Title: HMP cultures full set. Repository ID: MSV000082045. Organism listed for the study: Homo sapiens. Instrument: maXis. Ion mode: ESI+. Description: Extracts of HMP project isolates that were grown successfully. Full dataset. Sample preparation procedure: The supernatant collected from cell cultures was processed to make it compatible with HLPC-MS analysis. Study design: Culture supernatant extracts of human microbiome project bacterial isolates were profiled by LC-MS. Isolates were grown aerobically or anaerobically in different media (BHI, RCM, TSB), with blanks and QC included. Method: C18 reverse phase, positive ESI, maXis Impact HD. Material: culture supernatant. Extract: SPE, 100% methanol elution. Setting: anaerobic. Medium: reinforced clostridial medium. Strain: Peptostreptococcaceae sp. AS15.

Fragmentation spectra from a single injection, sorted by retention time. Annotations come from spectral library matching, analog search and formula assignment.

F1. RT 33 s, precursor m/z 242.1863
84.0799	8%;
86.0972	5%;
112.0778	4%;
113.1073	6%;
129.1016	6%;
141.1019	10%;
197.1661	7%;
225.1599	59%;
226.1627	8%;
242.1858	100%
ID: C12H24N3O2+; most likely C12H23N3O2 as [M+H]+. No structure assigned. Confidence 0.73.
Chance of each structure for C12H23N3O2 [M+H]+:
- 3-(4-aminobutyl)-6-(2-methylpropyl)piperazine-2,5-dione, CC(C)CC1NC(=O)C(CCCCN)NC1=O 0.40
- 3-(4-aminobutyl)-6-[(2S)-butan-2-yl]piperazine-2,5-dione, CCC(C)C1NC(=O)C(CCCCN)NC1=O (in silico) 0.10
- something else 0.50
Peaks:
- m/z 242.1858 precursor
- m/z 225.1599 C12H21N2O2+ (NH3 lost)
- m/z 141.1019 C7H13N2O+ (C5H11NO lost)
- m/z 129.1016 C6H13N2O+ (C6H11NO lost)
- m/z 113.1073 C6H13N2+ (C6H11NO2 lost)
- m/z 86.0972 C5H12N+ (C7H12N2O2 lost)
- m/z 84.0799 C5H10N+ (C7H14N2O2 lost)

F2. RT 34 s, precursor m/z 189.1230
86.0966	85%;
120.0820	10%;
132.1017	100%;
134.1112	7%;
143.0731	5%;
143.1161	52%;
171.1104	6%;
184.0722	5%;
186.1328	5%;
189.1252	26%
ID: [M+H]+ of Gly-Leu (C8H16N2O3); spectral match. CC(C)CC(NC(=O)CN)C(=O)O Regioisomers cannot be ruled out by MS2. (Organic acids and derivatives > Carboxylic acids and derivatives).
Peaks:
- m/z 132.1017 C6H14NO2+ (C2H3NO lost)
- m/z 86.0966 C5H12N+ (C3H5NO3 lost)

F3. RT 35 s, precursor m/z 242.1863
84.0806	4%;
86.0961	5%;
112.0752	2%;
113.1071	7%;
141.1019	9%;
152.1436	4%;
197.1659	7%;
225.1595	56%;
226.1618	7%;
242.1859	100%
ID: C12H24N3O2+; most likely C12H23N3O2 as [M+H]+. No structure assigned. Confidence 0.74.
Chance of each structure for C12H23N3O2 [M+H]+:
- 3-(4-aminobutyl)-6-(2-methylpropyl)piperazine-2,5-dione, CC(C)CC1NC(=O)C(CCCCN)NC1=O 0.40
- 3-(4-aminobutyl)-6-[(2S)-butan-2-yl]piperazine-2,5-dione, CCC(C)C1NC(=O)C(CCCCN)NC1=O (in silico) 0.10
- something else 0.50
Peaks:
- m/z 242.1859 precursor
- m/z 225.1595 C12H21N2O2+ (NH3 lost)
- m/z 152.1436 C10H18N+ (C2H6N2O2 lost)
- m/z 141.1019 C7H13N2O+ (C5H11NO lost)
- m/z 113.1071 C6H13N2+ (C6H11NO2 lost)
- m/z 112.0752 C6H10NO+ (C6H14N2O lost)
- m/z 86.0961 C5H12N+ (C7H12N2O2 lost)
- m/z 84.0806 C5H10N+ (C7H14N2O2 lost)

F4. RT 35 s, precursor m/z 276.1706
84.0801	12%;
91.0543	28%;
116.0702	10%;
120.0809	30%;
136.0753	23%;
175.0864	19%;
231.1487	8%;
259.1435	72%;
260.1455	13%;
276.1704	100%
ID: Ion formula C15H22N3O2+; adduct and structure open. Class: Carboxylic acids and derivatives. Confidence 1.00.
Chance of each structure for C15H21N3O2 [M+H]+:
- 3-(4-aminobutyl)-6-benzylpiperazine-2,5-dione, NCCCCC1NC(=O)C(Cc2ccccc2)NC1=O 0.41
- something else 0.59
Peaks:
- m/z 276.1704 precursor
- m/z 259.1435 C15H19N2O2+ (NH3 lost)
- m/z 231.1487 C14H19N2O+ (CH3NO lost)
- m/z 175.0864 C10H11N2O+ (C5H11NO lost)
- m/z 136.0753 C8H10NO+ (C7H12N2O lost)
- m/z 120.0809 C8H10N+ (C7H12N2O2 lost)
- m/z 116.0702 C5H10NO2+ (C10H12N2 lost)
- m/z 91.0543 C7H7+ (C8H15N3O2 lost)
- m/z 84.0801 C5H10N+ (C10H12N2O2 lost)

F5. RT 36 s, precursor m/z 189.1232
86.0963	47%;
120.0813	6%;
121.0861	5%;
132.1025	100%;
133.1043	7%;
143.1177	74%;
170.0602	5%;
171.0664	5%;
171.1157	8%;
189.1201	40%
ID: C8H17N2O3+; most likely C8H16N2O3 as [M+H]+. No structure assigned. Class: Carboxylic acids and derivatives. Confidence 0.91.
Chance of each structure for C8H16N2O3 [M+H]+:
- Gly-Ile, CCC(C)C(NC(=O)CN)C(=O)O 0.15
- Gly-Leu, CC(C)CC(NC(=O)CN)C(=O)O 0.12
- something else 0.73
Peaks:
- m/z 143.1177 C7H15N2O+ (CH2O2 lost)
- m/z 132.1025 C6H14NO2+ (C2H3NO lost)
- m/z 121.0861 C5H13O3+ (C3H4N2 lost)
- m/z 86.0963 C5H12N+ (C3H5NO3 lost)

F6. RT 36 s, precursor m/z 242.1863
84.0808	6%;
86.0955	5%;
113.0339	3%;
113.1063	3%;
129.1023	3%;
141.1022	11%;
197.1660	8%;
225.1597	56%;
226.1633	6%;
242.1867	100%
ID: C12H24N3O2+; most likely C12H23N3O2 as [M+H]+. No structure assigned. Confidence 0.74.
Chance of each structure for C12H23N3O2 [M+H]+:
- 3-(4-aminobutyl)-6-(2-methylpropyl)piperazine-2,5-dione, CC(C)CC1NC(=O)C(CCCCN)NC1=O 0.40
- 3-(4-aminobutyl)-6-[(2S)-butan-2-yl]piperazine-2,5-dione, CCC(C)C1NC(=O)C(CCCCN)NC1=O (in silico) 0.10
- something else 0.50
Peaks:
- m/z 242.1867 precursor
- m/z 225.1597 C12H21N2O2+ (NH3 lost)
- m/z 141.1022 C7H13N2O+ (C5H11NO lost)
- m/z 129.1023 C6H13N2O+ (C6H11NO lost)
- m/z 113.1063 C6H13N2+ (C6H11NO2 lost)
- m/z 113.0339 C4H5N2O2+ (C8H19N lost)
- m/z 86.0955 C5H12N+ (C7H12N2O2 lost)
- m/z 84.0808 C5H10N+ (C7H14N2O2 lost)

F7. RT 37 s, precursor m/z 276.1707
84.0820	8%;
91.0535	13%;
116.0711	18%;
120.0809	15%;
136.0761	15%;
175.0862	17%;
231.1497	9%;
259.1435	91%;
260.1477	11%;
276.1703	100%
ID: Ion formula C15H22N3O2+; adduct and structure open. Class: Carboxylic acids and derivatives. Confidence 1.00.
Chance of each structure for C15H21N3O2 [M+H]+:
- 3-(4-aminobutyl)-6-benzylpiperazine-2,5-dione, NCCCCC1NC(=O)C(Cc2ccccc2)NC1=O 0.41
- something else 0.59
Peaks:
- m/z 276.1703 precursor
- m/z 259.1435 C15H19N2O2+ (NH3 lost)
- m/z 231.1497 C14H19N2O+ (CH3NO lost)
- m/z 175.0862 C10H11N2O+ (C5H11NO lost)
- m/z 136.0761 C8H10NO+ (C7H12N2O lost)
- m/z 120.0809 C8H10N+ (C7H12N2O2 lost)
- m/z 116.0711 C5H10NO2+ (C10H12N2 lost)
- m/z 91.0535 C7H7+ (C8H15N3O2 lost)

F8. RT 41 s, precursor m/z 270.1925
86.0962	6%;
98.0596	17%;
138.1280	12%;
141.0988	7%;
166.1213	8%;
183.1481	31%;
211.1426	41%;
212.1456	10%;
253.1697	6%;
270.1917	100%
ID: C12H24N5O2+; most likely C12H23N5O2 as [M+H]+. No structure assigned. Class: Carboxylic acids and derivatives. Confidence 0.93.
Chance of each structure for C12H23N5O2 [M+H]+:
- cyclo(L-Leu-Arg), CC(C)CC1NC(=O)C(CCCNC(=N)N)NC1=O 0.49
- CCC(C)C1NC(=O)C(CCCNC(=N)N)NC1=O (in silico) 0.08
- something else 0.43
Peaks:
- m/z 270.1917 precursor
- m/z 211.1426 C11H19N2O2+ (CH5N3 lost)
- m/z 183.1481 C10H19N2O+ (C2H5N3O lost)
- m/z 166.1213 C10H16NO+ (C2H8N4O lost)
- m/z 138.1280 C9H16N+ (C3H8N4O2 lost)
- m/z 98.0596 C5H8NO+ (C7H16N4O lost)
- m/z 86.0962 C5H12N+ (C7H12N4O2 lost)

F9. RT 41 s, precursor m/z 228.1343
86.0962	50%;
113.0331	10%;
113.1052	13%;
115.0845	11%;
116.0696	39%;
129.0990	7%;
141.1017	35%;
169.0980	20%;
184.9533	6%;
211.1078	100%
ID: C10H18N3O3+; most likely C10H17N3O3 as [M+H]+. No structure assigned. Class: Carboxylic acids and derivatives. Confidence 0.91.
Chance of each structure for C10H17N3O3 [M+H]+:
- CC(C)CC1NC(=O)C(CC(N)=O)NC1=O 0.30
- Cordycedipeptide A, CCC(C)C1NC(=O)C(CC(N)=O)NC1=O 0.12
- something else 0.58
Peaks:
- m/z 211.1078 C10H15N2O3+ (NH3 lost)
- m/z 141.1017 C7H13N2O+ (C3H5NO2 lost)
- m/z 116.0696 C5H10NO2+ (C5H8N2O lost)
- m/z 113.0331 C4H5N2O2+ (C6H13NO lost)
- m/z 86.0962 C5H12N+ (C5H6N2O3 lost)

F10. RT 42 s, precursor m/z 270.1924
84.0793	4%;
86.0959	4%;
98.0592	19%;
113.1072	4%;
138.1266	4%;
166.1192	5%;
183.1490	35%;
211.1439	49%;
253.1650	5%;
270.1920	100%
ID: C12H24N5O2+; most likely C12H23N5O2 as [M+H]+. No structure assigned. Class: Carboxylic acids and derivatives. Confidence 0.95.
Chance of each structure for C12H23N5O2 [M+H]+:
- cyclo(L-Leu-Arg), CC(C)CC1NC(=O)C(CCCNC(=N)N)NC1=O 0.44
- CCC(C)C1NC(=O)C(CCCNC(=N)N)NC1=O (in silico) 0.07
- something else 0.49
Peaks:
- m/z 270.1920 precursor
- m/z 253.1650 C12H21N4O2+ (NH3 lost)
- m/z 211.1439 C11H19N2O2+ (CH5N3 lost)
- m/z 183.1490 C10H19N2O+ (C2H5N3O lost)
- m/z 138.1266 C9H16N+ (C3H8N4O2 lost)
- m/z 113.1072 C6H13N2+ (C6H11N3O2 lost)
- m/z 98.0592 C5H8NO+ (C7H16N4O lost)
- m/z 86.0959 C5H12N+ (C7H12N4O2 lost)
- m/z 84.0793 C5H10N+ (C7H14N4O2 lost)

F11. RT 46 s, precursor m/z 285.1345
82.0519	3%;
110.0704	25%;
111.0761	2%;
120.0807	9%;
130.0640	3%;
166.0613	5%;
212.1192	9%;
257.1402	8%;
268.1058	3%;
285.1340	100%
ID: Ion formula C15H17N4O2+; adduct and structure open. Class: Carboxylic acids and derivatives. Confidence 1.00.
Chance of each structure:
- CYCLO(-HIS-PHE), O=C1NC(Cc2cnc[nH]2)C(=O)NC1Cc1ccccc1 as [M+H]+ 0.49
- Phe-his, NC(Cc1ccccc1)C(=O)NC(Cc1cnc[nH]1)C(=O)O as [M+H-H2O]+ 0.14
- something else 0.37
Peaks:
- m/z 285.1340 precursor
- m/z 268.1058 C15H14N3O2+ (NH3 lost)
- m/z 257.1402 C14H17N4O+ (CO lost)
- m/z 166.0613 C7H8N3O2+ (C8H9N lost)
- m/z 130.0640 C9H8N+ (C6H9N3O2 lost)
- m/z 120.0807 C8H10N+ (C7H7N3O2 lost)
- m/z 110.0704 C5H8N3+ (C10H9NO2 lost)

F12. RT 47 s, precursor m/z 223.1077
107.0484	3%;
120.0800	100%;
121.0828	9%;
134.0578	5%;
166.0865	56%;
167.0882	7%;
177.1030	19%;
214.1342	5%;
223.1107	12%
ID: Glycyl-L-phenylalanine, C11H14N2O3, [M+H]+, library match (level 2). SMILES NCC(=O)NC(Cc1ccccc1)C(=O)O Isomers are not excluded. (Organic acids and derivatives / Carboxylic acids and derivatives).
Peaks:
- m/z 177.1030 C10H13N2O+ (CH2O2 lost)
- m/z 166.0865 C9H12NO2+ (*NC(Cc1ccccc1)C(=O)O)
- m/z 120.0800 C8H10N+ phenylalanine immonium

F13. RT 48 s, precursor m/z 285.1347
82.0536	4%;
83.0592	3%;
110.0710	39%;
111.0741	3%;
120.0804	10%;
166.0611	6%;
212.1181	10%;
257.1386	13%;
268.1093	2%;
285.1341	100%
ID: Ion formula C15H17N4O2+; adduct and structure open. Class: Carboxylic acids and derivatives. Confidence 1.00.
Chance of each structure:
- CYCLO(-HIS-PHE), O=C1NC(Cc2cnc[nH]2)C(=O)NC1Cc1ccccc1 as [M+H]+ 0.49
- Phe-his, NC(Cc1ccccc1)C(=O)NC(Cc1cnc[nH]1)C(=O)O as [M+H-H2O]+ 0.14
- something else 0.37
Peaks:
- m/z 285.1341 precursor
- m/z 268.1093 C15H14N3O2+ (NH3 lost)
- m/z 257.1386 C14H17N4O+ (CO lost)
- m/z 212.1181 C13H14N3+ (C2H3NO2 lost)
- m/z 166.0611 C7H8N3O2+ (C8H9N lost)
- m/z 120.0804 C8H10N+ (C7H7N3O2 lost)
- m/z 110.0710 C5H8N3+ (C10H9NO2 lost)
- m/z 83.0592 C4H7N2+

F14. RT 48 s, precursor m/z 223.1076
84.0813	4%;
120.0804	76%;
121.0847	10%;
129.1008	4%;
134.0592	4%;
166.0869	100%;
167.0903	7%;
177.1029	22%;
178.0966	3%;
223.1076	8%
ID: Formula C11H14N2O3, ion [M+H]+. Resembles Glycyl-L-phenylalanine (C(=O)(O)C(Cc1ccccc1)NC(=O)CN) but not peak for peak; possibly an isomer. Belongs to Organic acids and derivatives > Carboxylic acids and derivatives.
Peaks:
- m/z 223.1076 precursor
- m/z 177.1029 C10H13N2O+ (CH2O2 lost)
- m/z 166.0869 C9H12NO2+ (C2H3NO lost)
- m/z 120.0804 C8H10N+ (C3H5NO3 lost)

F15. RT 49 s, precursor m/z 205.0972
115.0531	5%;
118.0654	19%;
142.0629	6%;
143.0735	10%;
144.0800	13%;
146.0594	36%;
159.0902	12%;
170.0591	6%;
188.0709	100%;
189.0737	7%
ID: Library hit: Tryptophan; C11H12N2O2; [M+H]+; NC(Cc1c[nH]c2ccccc12)C(=O)O. Class: Organoheterocyclic compounds > Indoles and derivatives.
Peaks:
- m/z 188.0709 C11H10NO2+ (NH3 lost)
- m/z 170.0591 C11H8NO+ (H2O + NH3 lost)
- m/z 159.0902 C10H11N2+ tryptophan immonium
- m/z 146.0594 C9H8NO+ (C2H5NO lost)
- m/z 144.0800 C10H10N+ (CH3NO2 lost)
- m/z 118.0654 C8H8N+ (*c1c[nH]c2ccccc12)
- m/z 115.0531 C9H7+ (C2H6N2O2 lost)

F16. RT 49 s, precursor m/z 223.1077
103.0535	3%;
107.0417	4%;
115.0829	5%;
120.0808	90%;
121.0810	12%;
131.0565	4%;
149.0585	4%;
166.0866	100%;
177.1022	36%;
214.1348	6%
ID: Level 3: C11H14N2O3 | [M+H]+ | Glycyl-L-phenylalanine or isomer | c1(CC(NC(=O)CN)C(=O)O)ccccc1. Compound class: Organic acids and derivatives > Carboxylic acids and derivatives.
Peaks:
- m/z 177.1022 C10H13N2O+ (CH2O2 lost)
- m/z 166.0866 C9H12NO2+ (C2H3NO lost)
- m/z 149.0585 C9H9O2+ (C2H6N2O lost)
- m/z 120.0808 C8H10N+ (C3H5NO3 lost)
- m/z 103.0535 C8H7+ (C3H8N2O3 lost)

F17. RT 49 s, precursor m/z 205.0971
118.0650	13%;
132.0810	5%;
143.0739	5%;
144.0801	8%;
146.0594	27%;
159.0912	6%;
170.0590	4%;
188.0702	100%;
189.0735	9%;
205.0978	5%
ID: Neutral formula C11H12N2O2 ([M+H]+); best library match Tryptophan, SMILES NC(Cc1c[nH]c2ccccc12)C(=O)O. Could also be O=C(O)CNCc1c[nH]c2ccccc12. Class: Organoheterocyclic compounds / Indoles and derivatives.
Peaks:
- m/z 205.0978 precursor
- m/z 188.0702 C11H10NO2+ (NH3 lost)
- m/z 170.0590 C11H8NO+ (H2O + NH3 lost)
- m/z 159.0912 C10H11N2+ (CH2O2 lost)
- m/z 146.0594 C9H8NO+ (C2H5NO lost)
- m/z 144.0801 C10H10N+ (CH3NO2 lost)
- m/z 132.0810 C9H10N+ (C2H3NO2 lost)
- m/z 118.0650 C8H8N+ (C3H5NO2 lost)

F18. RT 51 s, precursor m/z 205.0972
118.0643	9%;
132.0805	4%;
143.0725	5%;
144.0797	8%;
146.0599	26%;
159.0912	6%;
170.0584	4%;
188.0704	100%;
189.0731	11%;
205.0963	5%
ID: Neutral formula C11H12N2O2 ([M+H]+); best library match Tryptophan, SMILES NC(Cc1c[nH]c2ccccc12)C(=O)O. The isomer O=C(O)CNCc1c[nH]c2ccccc12 fits about as well. Belongs to Organoheterocyclic compounds / Indoles and derivatives.
Peaks:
- m/z 205.0963 precursor
- m/z 188.0704 C11H10NO2+ (NH3 lost)
- m/z 170.0584 C11H8NO+ (H2O + NH3 lost)
- m/z 159.0912 C10H11N2+ (CH2O2 lost)
- m/z 146.0599 C9H8NO+ (C2H5NO lost)
- m/z 144.0797 C10H10N+ (CH3NO2 lost)
- m/z 132.0805 C9H10N+ (C2H3NO2 lost)
- m/z 118.0643 C8H8N+ (C3H5NO2 lost)

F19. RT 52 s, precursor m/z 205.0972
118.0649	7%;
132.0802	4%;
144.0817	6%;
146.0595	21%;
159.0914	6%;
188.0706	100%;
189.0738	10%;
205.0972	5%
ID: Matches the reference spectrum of Tryptophan. Formula C11H12N2O2, ion [M+H]+, structure NC(Cc1c[nH]c2ccccc12)C(=O)O. Could also be O=C(O)CNCc1c[nH]c2ccccc12. Belongs to Organoheterocyclic compounds / Indoles and derivatives.
Peaks:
- m/z 205.0972 precursor
- m/z 188.0706 C11H10NO2+ (NH3 lost)
- m/z 159.0914 C10H11N2+ (CH2O2 lost)
- m/z 146.0595 C9H8NO+ (C2H5NO lost)
- m/z 132.0802 C9H10N+ (C2H3NO2 lost)
- m/z 118.0649 C8H8N+ (C3H5NO2 lost)

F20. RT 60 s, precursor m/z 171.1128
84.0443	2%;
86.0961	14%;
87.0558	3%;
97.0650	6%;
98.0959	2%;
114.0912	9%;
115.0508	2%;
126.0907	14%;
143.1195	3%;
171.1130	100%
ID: C8H15N2O2+; most likely C8H14N2O2 as [M+H]+. No structure assigned. Class: Carboxylic acids and derivatives. Confidence 0.95.
Chance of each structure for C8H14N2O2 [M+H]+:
- 3-(2-methylpropyl)piperazine-2,5-dione, CC(C)CC1NC(=O)CNC1=O 0.19
- CCC(C)C1NC(=O)CNC1=O 0.15
- something else 0.66
Peaks:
- m/z 171.1130 precursor
- m/z 126.0907 C7H12NO+ (CH3NO lost)
- m/z 115.0508 C4H7N2O2+ (C4H8 lost)
- m/z 114.0912 C6H12NO+ (C2H3NO lost)
- m/z 98.0959 C6H12N+ (C2H3NO2 lost)
- m/z 97.0650 C6H9O+ (C2H6N2O lost)
- m/z 87.0558 C3H7N2O+ (C5H8O lost)
- m/z 86.0961 C5H12N+ (C3H3NO2 lost)
- m/z 84.0443 C4H6NO+ (C4H9NO lost)

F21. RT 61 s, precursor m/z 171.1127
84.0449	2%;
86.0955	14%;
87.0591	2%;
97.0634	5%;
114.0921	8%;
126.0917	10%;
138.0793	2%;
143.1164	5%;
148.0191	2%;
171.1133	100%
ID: C8H15N2O2+; most likely C8H14N2O2 as [M+H]+. No structure assigned. Class: Carboxylic acids and derivatives. Confidence 0.93.
Chance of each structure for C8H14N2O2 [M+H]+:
- 3-(2-methylpropyl)piperazine-2,5-dione, CC(C)CC1NC(=O)CNC1=O 0.18
- CCC(C)C1NC(=O)CNC1=O 0.15
- something else 0.67
Peaks:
- m/z 171.1133 precursor
- m/z 143.1164 C7H15N2O+ (CO lost)
- m/z 138.0793 C7H10N2O+•
- m/z 126.0917 C7H12NO+ (CH3NO lost)
- m/z 114.0921 C6H12NO+ (C2H3NO lost)
- m/z 97.0634 C6H9O+ (C2H6N2O lost)
- m/z 86.0955 C5H12N+ (C3H3NO2 lost)
- m/z 84.0449 C4H6NO+ (C4H9NO lost)

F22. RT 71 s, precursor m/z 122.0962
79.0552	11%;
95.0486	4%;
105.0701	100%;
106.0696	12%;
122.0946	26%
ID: Ion formula C8H12N+; adduct and structure open. Class: Benzene and substituted derivatives. Confidence 1.00.
Peaks:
- m/z 122.0946 precursor
- m/z 105.0701 C8H9+ (NH3 lost)
- m/z 79.0552 C6H7+ (C2H5N lost)

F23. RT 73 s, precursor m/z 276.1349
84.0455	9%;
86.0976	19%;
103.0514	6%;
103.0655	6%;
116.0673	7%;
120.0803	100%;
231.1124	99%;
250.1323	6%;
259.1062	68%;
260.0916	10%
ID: Ion formula C14H18N3O3+; adduct and structure open. Class: Carboxylic acids and derivatives. Confidence 1.00.
Chance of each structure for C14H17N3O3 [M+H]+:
- Cyclo(S-Phe-S-Gln), NC(=O)CCC1NC(=O)C(Cc2ccccc2)NC1=O 0.30
- something else 0.70
Peaks:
- m/z 259.1062 C14H15N2O3+ (NH3 lost)
- m/z 231.1124 C13H15N2O2+ (CH3NO lost)
- m/z 120.0803 C8H10N+ (C6H8N2O3 lost)

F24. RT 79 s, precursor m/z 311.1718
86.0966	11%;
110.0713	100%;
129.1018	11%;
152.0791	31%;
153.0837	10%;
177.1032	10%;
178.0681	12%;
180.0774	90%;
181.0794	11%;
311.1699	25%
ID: C14H23N4O4+; most likely C14H22N4O4 as [M+H]+. No structure assigned. Class: Carboxylic acids and derivatives. Confidence 0.98.
Chance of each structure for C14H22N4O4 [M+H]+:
- CCC(C)C(NC(=O)C(Cc1cnc[nH]1)NC(C)=O)C(=O)O (in silico) 0.08
- CC(=O)NC(Cc1cnc[nH]1)C(=O)NC(CC(C)C)C(=O)O (in silico) 0.06
- something else 0.86
Peaks:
- m/z 311.1699 precursor
- m/z 129.1018 C6H13N2O+ (C8H10N2O3 lost)
- m/z 110.0713 C5H8N3+
- m/z 86.0966 C5H12N+

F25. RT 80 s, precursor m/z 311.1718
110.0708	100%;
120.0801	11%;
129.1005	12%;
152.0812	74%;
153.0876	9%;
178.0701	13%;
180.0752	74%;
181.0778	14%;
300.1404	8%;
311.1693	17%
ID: C14H23N4O4+; most likely C14H22N4O4 as [M+H]+. No structure assigned. Class: Carboxylic acids and derivatives. Confidence 0.98.
Chance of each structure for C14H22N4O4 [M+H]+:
- CCC(C)C(NC(=O)C(Cc1cnc[nH]1)NC(C)=O)C(=O)O (in silico) 0.08
- CC(=O)NC(Cc1cnc[nH]1)C(=O)NC(CC(C)C)C(=O)O (in silico) 0.06
- COC(=O)C(NC(=O)C(Cc1cnc[nH]1)NC(C)=O)C(C)C 0.04
- something else 0.82
Peaks:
- m/z 311.1693 precursor
- m/z 180.0752 C8H10N3O2+ (C6H13NO2 lost)
- m/z 153.0876 C4H13N2O4+ (C10H10N2 lost)
- m/z 152.0812 C7H10N3O+ (C7H13NO3 lost)
- m/z 120.0801 C8H10N+ (C6H13N3O4 lost)
- m/z 110.0708 C5H8N3+

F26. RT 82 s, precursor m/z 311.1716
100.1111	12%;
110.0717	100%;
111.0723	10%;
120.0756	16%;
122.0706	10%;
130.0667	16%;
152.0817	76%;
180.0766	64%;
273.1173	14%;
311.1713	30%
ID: C14H23N4O4+; most likely C14H22N4O4 as [M+H]+. No structure assigned. Confidence 0.94.
Peaks:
- m/z 311.1713 precursor
- m/z 180.0766 C8H10N3O2+ (C6H13NO2 lost)
- m/z 152.0817 C7H10N3O+ (C7H13NO3 lost)
- m/z 122.0706 C6H8N3+ (C8H15NO4 lost)
- m/z 120.0756 C3H10N3O2+ (C11H13NO2 lost)
- m/z 110.0717 C5H8N3+
- m/z 100.1111 C6H14N+

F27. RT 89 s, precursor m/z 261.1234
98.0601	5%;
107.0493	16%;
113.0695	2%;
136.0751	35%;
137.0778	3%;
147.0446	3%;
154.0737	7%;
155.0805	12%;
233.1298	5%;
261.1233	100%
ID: Tentative: cyclo(tyrosyl-prolyl) (C14H16N2O3, [M+H]+), O=C1C(Cc2ccc(O)cc2)N=C(O)C2CCCN12, or a close isomer. (Organic acids and derivatives / Carboxylic acids and derivatives).
Peaks:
- m/z 261.1233 precursor
- m/z 155.0805 C7H11N2O2+ (C7H6O lost)
- m/z 154.0737 C7H10N2O2+•
- m/z 147.0446 C9H7O2+ (C5H10N2O lost)
- m/z 136.0751 C8H10NO+ (C6H7NO2 lost)
- m/z 113.0695 C5H9N2O+ (C9H8O2 lost)
- m/z 107.0493 C7H7O+ (C7H10N2O2 lost)
- m/z 98.0601 C5H8NO+ (C9H9NO2 lost)

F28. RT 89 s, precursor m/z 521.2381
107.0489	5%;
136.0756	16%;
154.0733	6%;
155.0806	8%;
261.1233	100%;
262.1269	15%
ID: Ion formula C28H33N4O6+; adduct and structure open. Class: Carboxylic acids and derivatives. Confidence 1.00.
Peaks:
- m/z 261.1233 C14H17N2O3+
- m/z 155.0806 C7H11N2O2+
- m/z 136.0756 C8H10NO+
- m/z 107.0489 C7H7O+

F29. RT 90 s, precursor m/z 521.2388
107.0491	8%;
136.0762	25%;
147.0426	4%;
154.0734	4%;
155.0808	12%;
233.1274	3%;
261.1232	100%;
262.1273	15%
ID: Ion formula C28H33N4O6+; adduct and structure open. Class: Carboxylic acids and derivatives. Confidence 1.00.
Peaks:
- m/z 261.1232 C14H17N2O3+
- m/z 155.0808 C7H11N2O2+
- m/z 136.0762 C8H10NO+
- m/z 107.0491 C7H7O+

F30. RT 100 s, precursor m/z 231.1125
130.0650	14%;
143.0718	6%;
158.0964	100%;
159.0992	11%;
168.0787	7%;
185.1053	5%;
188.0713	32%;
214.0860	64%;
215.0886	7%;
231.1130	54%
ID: Neutral formula C13H14N2O2 ([M+H]+); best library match Tetrahydroharman-3-carboxylic acid, SMILES C(=O)(O)C1Cc2c([nH]c3ccccc23)C(C)N1. (Alkaloids and derivatives / Harmala alkaloids).
Peaks:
- m/z 231.1130 precursor
- m/z 214.0860 C13H12NO2+ (NH3 lost)
- m/z 188.0713 C11H10NO2+ (C2H5N lost)
- m/z 158.0964 C11H12N+ (C2H3NO2 lost)
- m/z 130.0650 C9H8N+ indolylmethyl (quinolinium)
